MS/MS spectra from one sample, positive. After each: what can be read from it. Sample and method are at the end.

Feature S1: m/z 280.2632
280.2648 : 999 = precursor
95.0862 : 621 = C7H11+
81.0706 : 539 = C6H9+
67.0550 : 411 = C5H7+
109.1017 : 319 = C8H13+
83.0864 : 262 = C6H11+
96.0897 : 260
69.0708 : 254 = C5H9+
97.1018 : 219 = C7H13+
123.1173 : 190 = C9H15+
82.0739 : 162
57.0707 : 162 = C4H9+
117.9599 : 145
252.1461 : 126
245.2273 : 125 = C18H29+
121.1015 : 115 = C9H13+
263.2384 : 115 = C18H31O+
71.0863 : 111 = C5H11+
110.1047 : 108
124.1209 : 102
135.1169 : 92 = C10H15+
156.1391 : 87 = C9H18NO+
Annotation: Ion formula C18H34NO+; adduct and structure open. May be an in-source fragment. Elutes at 827 s.

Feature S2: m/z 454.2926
313.2742 : 999 = C19H37O3+
282.2799 : 662 = C18H36NO+
187.0374 : 294 = C4H12O6P+
354.3377 : 189
413.3791 : 153
57.0707 : 144 = C4H9+
71.0863 : 137 = C5H11+
85.0292 : 129 = C4H5O2+
97.0654 : 122 = C6H9O+
95.0862 : 108 = C7H11+
81.0708 : 108 = C6H9+
109.0656 : 106 = C7H9O+
85.1018 : 91 = C6H13+
188.0402 : 88
353.1619 : 88
83.0863 : 75 = C6H11+
185.0106 : 73
69.0707 : 63 = C5H9+
62.0609 : 53 = C2H8NO+
257.2476 : 50
376.6943 : 48
Annotation: LPE 16:0, C21H44NO7P, [M+H]+; lysophosphatidylethanolamine by its class-specific fragments. Branching and the place of the chain on the backbone are not determined. Elutes at 828 s.

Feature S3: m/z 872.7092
184.0739 : 999 = C5H15NO4P+
593.2758 : 440
594.2810 : 429
534.2598 : 234
533.2556 : 179
592.2700 : 120
86.0972 : 69 = C5H12N+
Annotation: PC 42:1, C50H98NO8P, [M+H]+; phosphatidylcholine by its class-specific fragments. Elutes at 828 s.

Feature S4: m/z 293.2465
95.0862 : 999 = C7H11+
81.0706 : 826 = C6H9+
109.1017 : 595 = C8H13+
67.0551 : 462 = C5H7+
151.1123 : 448 = C10H15O+
123.1173 : 381 = C9H15+
275.2027 : 302
121.1017 : 256 = C9H13+
137.1327 : 224 = C10H17+
95.0499 : 210 = C6H7O+
163.1128 : 202 = C11H15O+
135.1175 : 199 = C10H15+
223.1324 : 184
97.1013 : 181 = C7H13+
83.0857 : 179 = C6H11+
159.1167 : 176 = C12H15+
248.2009 : 174
69.0703 : 172 = C5H9+
93.0700 : 169 = C7H9+
105.0701 : 157 = C8H9+
149.1321 : 155
123.0804 : 144 = C8H11O+
Annotation: Ion formula C19H33O2+; adduct and structure open. Likely class: Fatty Acyls. Elutes at 828 s.

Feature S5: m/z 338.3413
83.0863 : 999 = C6H11+
97.1019 : 976 = C7H13+
338.3424 : 791 = precursor
57.0707 : 769 = C4H9+
69.0707 : 685 = C5H9+
95.0862 : 620 = C7H11+
111.1175 : 558 = C8H15+
81.0707 : 557 = C6H9+
71.0864 : 510 = C5H11+
303.3060 : 496 = C22H39+
135.1173 : 484 = C10H15+
109.1017 : 428 = C8H13+
321.3161 : 407 = C22H41O+
149.1329 : 389 = C11H17+
114.0919 : 358 = C6H12NO+
121.1017 : 336 = C9H13+
85.1019 : 327 = C6H13+
100.0764 : 302 = C5H10NO+
128.1074 : 280 = C7H14NO+
111.0810 : 267 = C7H11O+
123.1173 : 242 = C9H15+
163.1486 : 239 = C12H19+
Annotation: Ion formula C22H44NO+; adduct and structure open. Likely class: Fatty Acyls. Elutes at 829 s.

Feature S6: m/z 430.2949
165.0915 : 999 = C10H13O2+
164.0839 : 337 = C10H12O2+•
309.2590 : 224 = C23H33+
355.2638 : 223 = C24H35O2+
166.0956 : 220
205.1233 : 160 = C13H17O2+
311.2962 : 147
337.2530 : 142 = C24H33O+
57.0708 : 107 = C4H9+
163.1123 : 87 = C11H15O+
191.1070 : 71 = C12H15O2+
71.0865 : 67 = C5H11+
319.2424 : 59 = C24H31+
177.0920 : 58 = C11H13O2+
215.1802 : 58 = C16H23+
95.0861 : 57 = C7H11+
81.0708 : 55 = C6H9+
245.1555 : 50 = C16H21O2+
109.1017 : 41 = C8H13+
149.0968 : 40 = C10H13O+
69.0706 : 40 = C5H9+
Annotation: Precursor ion composition C26H40NO4+; no structure assigned. Elutes at 830 s.

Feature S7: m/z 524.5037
524.5056 : 999 = precursor
184.0739 : 398
312.2906 : 363 = C19H38NO2+
506.4945 : 295 = C33H64NO2+
104.1077 : 282
264.2690 : 182 = C18H34N+
294.2811 : 108 = C19H36NO+
250.2538 : 105 = C17H32N+
60.0452 : 104 = C2H6NO+
95.0862 : 99 = C7H11+
81.0707 : 89 = C6H9+
252.2695 : 88 = C17H34N+
109.1014 : 63 = C8H13+
270.2791 : 63
83.0863 : 59 = C6H11+
57.0707 : 52 = C4H9+
69.0707 : 50 = C5H9+
67.0550 : 49 = C5H7+
268.2632 : 49
97.1023 : 48 = C7H13+
256.2643 : 43 = C16H34NO+
298.2757 : 39 = C18H36NO2+
Annotation: ceramide; Cer 33:1;O2; C33H65NO3; [M+H]+. Only the total of carbons and double bonds is known. Elutes at 830 s.

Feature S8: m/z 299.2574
299.2597 : 999 = precursor
57.0707 : 826 = C4H9+
71.0863 : 754 = C5H11+
95.0862 : 608 = C7H11+
81.0706 : 421 = C6H9+
85.1020 : 420 = C6H13+
69.0707 : 413 = C5H9+
83.0863 : 404 = C6H11+
109.1017 : 343 = C8H13+
97.1020 : 313 = C7H13+
57.0343 : 252 = C3H5O+
123.1177 : 248 = C9H15+
67.0550 : 200 = C5H7+
141.1277 : 151 = C9H17O+
111.1174 : 145 = C8H15+
243.2328 : 134 = C15H31O2+
137.1328 : 128 = C10H17+
55.0552 : 117 = C4H7+
281.0529 : 90
147.1169 : 88 = C11H15+
121.1019 : 81 = C9H13+
133.1022 : 79 = C10H13+
Annotation: Ion formula C18H35O3+; adduct and structure open. Elutes at 831 s.

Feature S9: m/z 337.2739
83.0863 : 999 = C6H11+
97.1019 : 989 = C7H13+
69.0707 : 727 = C5H9+
57.0707 : 693 = C4H9+
95.0862 : 666 = C7H11+
81.0706 : 591 = C6H9+
111.1174 : 560 = C8H15+
71.0863 : 521 = C5H11+
303.3056 : 506
109.1017 : 457 = C8H13+
135.1173 : 454 = C10H15+
321.3162 : 425
149.1329 : 391 = C11H17+
114.0919 : 386
121.1017 : 365 = C9H13+
100.0764 : 321
85.1020 : 315 = C6H13+
128.1075 : 284
111.0810 : 264 = C7H11O+
123.1173 : 247 = C9H15+
163.1486 : 243 = C12H19+
55.0551 : 228 = C4H7+
Annotation: Ion formula C21H37O3+; adduct and structure open. May be an in-source fragment. Elutes at 831 s.

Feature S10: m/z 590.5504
104.1077 : 999
264.2691 : 975 = C18H34N+
95.0864 : 408 = C7H11+
262.2548 : 399 = C18H32N+
572.5463 : 378
81.0705 : 353 = C6H9+
184.0745 : 306
284.2960 : 296 = C18H38NO+
334.2412 : 281
109.1018 : 230 = C8H13+
83.0861 : 181 = C6H11+
282.2795 : 176 = C18H36NO+
67.0550 : 171 = C5H7+
97.1017 : 167 = C7H13+
266.2838 : 155
60.0451 : 155 = C2H6NO+
531.2387 : 152
121.1017 : 144 = C9H13+
348.2541 : 136
69.0706 : 132 = C5H9+
124.0070 : 131
123.1172 : 125 = C9H15+
Annotation: Level 3: Cer 38:3;O2 | C38H71NO3 | [M+H]+. Only the total of carbons and double bonds is known. Elutes at 831 s.

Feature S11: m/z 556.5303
538.5201 : 999 = C34H68NO3+
60.0452 : 528 = C2H6NO+
520.5109 : 392 = C34H66NO2+
270.2795 : 364 = C17H36NO+
284.2952 : 327 = C18H38NO+
252.2690 : 263 = C17H34N+
266.2847 : 229 = C18H36N+
95.0863 : 170 = C7H11+
81.0708 : 143 = C6H9+
282.2789 : 134
264.2693 : 128 = C18H34N+
300.2908 : 127 = C18H38NO2+
83.0863 : 126 = C6H11+
109.1019 : 102 = C8H13+
97.1020 : 100 = C7H13+
268.2646 : 90 = C17H34NO+
69.0705 : 89 = C5H9+
57.0706 : 81 = C4H9+
71.0862 : 80 = C5H11+
254.2482 : 78 = C16H32NO+
67.0550 : 76 = C5H7+
312.2894 : 71
Annotation: C34H70NO4+; most likely C34H69NO4 as [M+H]+. No structure assigned. Elutes at 832 s.

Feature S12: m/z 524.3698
312.2908 : 999 = C19H38NO2+
184.0741 : 993 = C5H15NO4P+
506.4944 : 850
104.1077 : 664 = C5H14NO+
264.2688 : 559 = C18H34N+
294.2796 : 349 = C19H36NO+
60.0453 : 307 = C2H6NO+
95.0862 : 275 = C7H11+
81.0707 : 254 = C6H9+
270.2798 : 244 = C17H36NO+
250.2538 : 237 = C17H32N+
252.2701 : 236 = C17H34N+
69.0707 : 178 = C5H9+
109.1016 : 176 = C8H13+
83.0863 : 175 = C6H11+
256.2643 : 156 = C16H34NO+
67.0552 : 144 = C5H7+
57.0707 : 141 = C4H9+
97.1019 : 138 = C7H13+
268.2644 : 129 = C17H34NO+
298.2739 : 129
71.0862 : 127 = C5H11+
Annotation: Lipid: LPC 18:0 (C26H54NO7P, [M+H]+). Elutes at 833 s.

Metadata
Source given for the study: cereal vinegar sediment (food)
Mass spectrometer: Q Exactive HF-X
Study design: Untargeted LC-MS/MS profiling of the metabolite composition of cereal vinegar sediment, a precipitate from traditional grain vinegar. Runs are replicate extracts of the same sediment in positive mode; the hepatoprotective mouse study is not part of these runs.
Material: cereal vinegar sediment
Method: positive mode, HSS T3, Q Exactive HF-X
Extract: 80% methanol
Study: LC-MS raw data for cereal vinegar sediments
Keywords: cereal vinegar sediment, LC-MS
